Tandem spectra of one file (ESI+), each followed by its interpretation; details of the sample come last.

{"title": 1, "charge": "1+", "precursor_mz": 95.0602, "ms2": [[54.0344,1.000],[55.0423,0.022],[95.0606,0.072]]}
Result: The ion is C5H7N2+. May be an in-source fragment. Retention time: 887 s. CE 53.
Annotated peaks: 54.0344 C3H4N+; 95.0606 C5H7N2+ precursor

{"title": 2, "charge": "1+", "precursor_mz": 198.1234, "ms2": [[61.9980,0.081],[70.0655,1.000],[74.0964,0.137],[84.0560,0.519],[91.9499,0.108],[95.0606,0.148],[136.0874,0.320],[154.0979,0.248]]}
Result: The ion is C9H16N3O2+. Retention time: 884 s. CE 53.
Annotated peaks: 70.0655 C4H8N+; 74.0964 C4H12N+; 84.0560 C3H6N3+; 95.0606 C5H7N2+; 136.0874 C7H10N3+; 154.0979 C7H12N3O+

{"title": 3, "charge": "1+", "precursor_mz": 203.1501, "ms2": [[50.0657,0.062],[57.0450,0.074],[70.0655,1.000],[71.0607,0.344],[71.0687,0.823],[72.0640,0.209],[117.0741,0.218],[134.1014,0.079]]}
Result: C8H19N4O2+; most likely C8H18N4O2 as [M+H]+. No structure assigned. Likely class: Carboxylic acids and derivatives. Retention time: 877 s. CE 53.
Annotated peaks: 57.0450 C2H5N2+; 70.0655 C4H8N+; 71.0607 C3H7N2+
Chance of each structure for C8H18N4O2 [M+H]+: Symmetric dimethylarginine, CN=C(NC)NCCCC(N)C(=O)O: 38%; C[N+](C)=C(N)NCCCC(N)C(=O)[O-]: 5%; other: 57%

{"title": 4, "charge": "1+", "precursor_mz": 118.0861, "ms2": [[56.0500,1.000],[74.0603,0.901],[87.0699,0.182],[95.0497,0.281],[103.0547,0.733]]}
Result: The ion is C5H12NO2+. Retention time: 874 s. CE 53.
Annotated peaks: 56.0500 C3H6N+; 74.0603 C3H8NO+

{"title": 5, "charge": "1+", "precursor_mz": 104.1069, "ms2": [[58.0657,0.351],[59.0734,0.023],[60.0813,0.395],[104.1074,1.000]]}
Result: Best structure, with high confidence: Choline, C[N+](C)(C)CCO (C5H14NO, [M]+). Likely class: Organonitrogen compounds. Retention time: 877 s. CE 53.
Annotated peaks: 58.0657 C3H8N+ dimethyliminium; 60.0813 C3H10N+ protonated trimethylamine; 104.1074 C5H14NO+ precursor
Chance of each structure for C5H14NO [M]+: Choline, C[N+](C)(C)CCO: 92%; other: 8%

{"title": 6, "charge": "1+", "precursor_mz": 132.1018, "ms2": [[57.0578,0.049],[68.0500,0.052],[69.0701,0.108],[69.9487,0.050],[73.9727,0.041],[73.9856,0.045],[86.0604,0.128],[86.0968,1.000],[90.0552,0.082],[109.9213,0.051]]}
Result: The ion is C6H14NO2+. Likely class: Carboxylic acids and derivatives. Retention time: 877 s. CE 53.
Annotated peaks: 68.0500 C4H6N+; 69.0701 C5H9+; 86.0604 C4H8NO+; 86.0968 C5H12N+; 90.0552 C3H8NO2+

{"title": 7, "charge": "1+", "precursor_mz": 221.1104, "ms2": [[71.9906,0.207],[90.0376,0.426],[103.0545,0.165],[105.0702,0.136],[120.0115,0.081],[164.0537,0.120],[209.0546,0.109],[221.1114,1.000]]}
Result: Xylazine, Cc1cccc(C)c1NC1=NCCCS1 or a close isomer (C12H16N2S, [M+H]+). Likely class: Benzene and substituted derivatives. Retention time: 887 s. CE 53.
Annotated peaks: 71.9906 C2H2NS+; 90.0376 C3H8NS+; 103.0545 C8H7+; 105.0702 C8H9+; 164.0537 C9H10NS+; 221.1114 C12H17N2S+ precursor
Chance of each structure for C12H16N2S [M+H]+: Xylazine, Cc1cccc(C)c1NC1=NCCCS1: 48%; other: 52%

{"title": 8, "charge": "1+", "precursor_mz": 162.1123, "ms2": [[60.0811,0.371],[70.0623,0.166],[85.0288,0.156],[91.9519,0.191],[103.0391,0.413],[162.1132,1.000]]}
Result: The ion is C7H16NO3+. Retention time: 891 s. CE 53.
Annotated peaks: 60.0811 C3H10N+; 85.0288 C4H5O2+; 103.0391 C4H7O3+; 162.1132 C7H16NO3+ precursor

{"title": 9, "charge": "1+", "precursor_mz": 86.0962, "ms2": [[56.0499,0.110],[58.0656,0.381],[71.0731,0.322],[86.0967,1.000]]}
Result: The ion is C5H12N+. Likely class: Organonitrogen compounds. May be an in-source fragment. Retention time: 897 s. CE 53.
Annotated peaks: 56.0499 C3H6N+; 58.0656 C3H8N+; 86.0967 C5H12N+ precursor

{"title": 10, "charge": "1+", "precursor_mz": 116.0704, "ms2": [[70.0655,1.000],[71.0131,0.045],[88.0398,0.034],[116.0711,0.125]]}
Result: The ion is C5H10NO2+. Likely class: Carboxylic acids and derivatives. May be an in-source fragment. Retention time: 894 s. CE 53.
Annotated peaks: 70.0655 C4H8N+; 71.0131 C3H3O2+; 116.0711 C5H10NO2+ precursor

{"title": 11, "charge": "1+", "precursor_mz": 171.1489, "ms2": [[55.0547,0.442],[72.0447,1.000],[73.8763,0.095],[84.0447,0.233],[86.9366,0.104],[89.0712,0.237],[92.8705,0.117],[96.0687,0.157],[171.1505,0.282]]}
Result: C9H19N2O+; most likely C9H18N2O as [M+H]+. No structure assigned. Retention time: 874 s. CE 53.
Annotated peaks: 55.0547 C4H7+; 72.0447 C3H6NO+; 84.0447 C4H6NO+; 89.0712 C3H9N2O+; 171.1505 C9H19N2O+ precursor
Chance of each structure for C9H18N2O [M+H]+: 3-Cyclohexyl-1,1-dimethylurea, CN(C)C(=O)NC1CCCCC1: 32%; N,N,4,4,6-pentamethyl-5,6-dihydro-1,3-oxazin-2-amine, CC1CC(C)(C)N=C(N(C)C)O1: 5%; other: 63%

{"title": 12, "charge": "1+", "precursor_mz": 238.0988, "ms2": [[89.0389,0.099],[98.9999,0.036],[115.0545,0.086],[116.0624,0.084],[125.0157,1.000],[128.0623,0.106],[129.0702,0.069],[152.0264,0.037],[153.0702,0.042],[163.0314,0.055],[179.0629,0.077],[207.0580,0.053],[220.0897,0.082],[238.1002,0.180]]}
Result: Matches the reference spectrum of Ketamine. Formula C13H16ClNO, ion [M+H]+, structure c1cccc(C2(NC)CCCCC2=O)c1Cl. Belongs to Benzenoids / Benzene and substituted derivatives. Retention time: 897 s. CE 53.
Annotated peaks: 89.0389 C7H5+; 98.9999 C5H4Cl+; 115.0545 C9H7+; 125.0157 C7H6Cl+ chlorobenzyl; 128.0623 C10H8+•; 129.0702 C10H9+; 152.0264 C8H7ClN+; 163.0314 C10H8Cl+; 238.1002 C13H17ClNO+ precursor

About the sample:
Organism or sample type: Rattus norvegicus
MS platform: Thermo Q Exactive Orbitrap
Preparation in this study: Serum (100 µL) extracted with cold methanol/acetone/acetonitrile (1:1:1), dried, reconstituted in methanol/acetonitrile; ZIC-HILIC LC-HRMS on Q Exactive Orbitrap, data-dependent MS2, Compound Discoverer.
Treatment: vehicle (saline)
Time: 3 weeks treatment
Material: serum
Health: control (group housed)
Sample metadata: group: Control
Project: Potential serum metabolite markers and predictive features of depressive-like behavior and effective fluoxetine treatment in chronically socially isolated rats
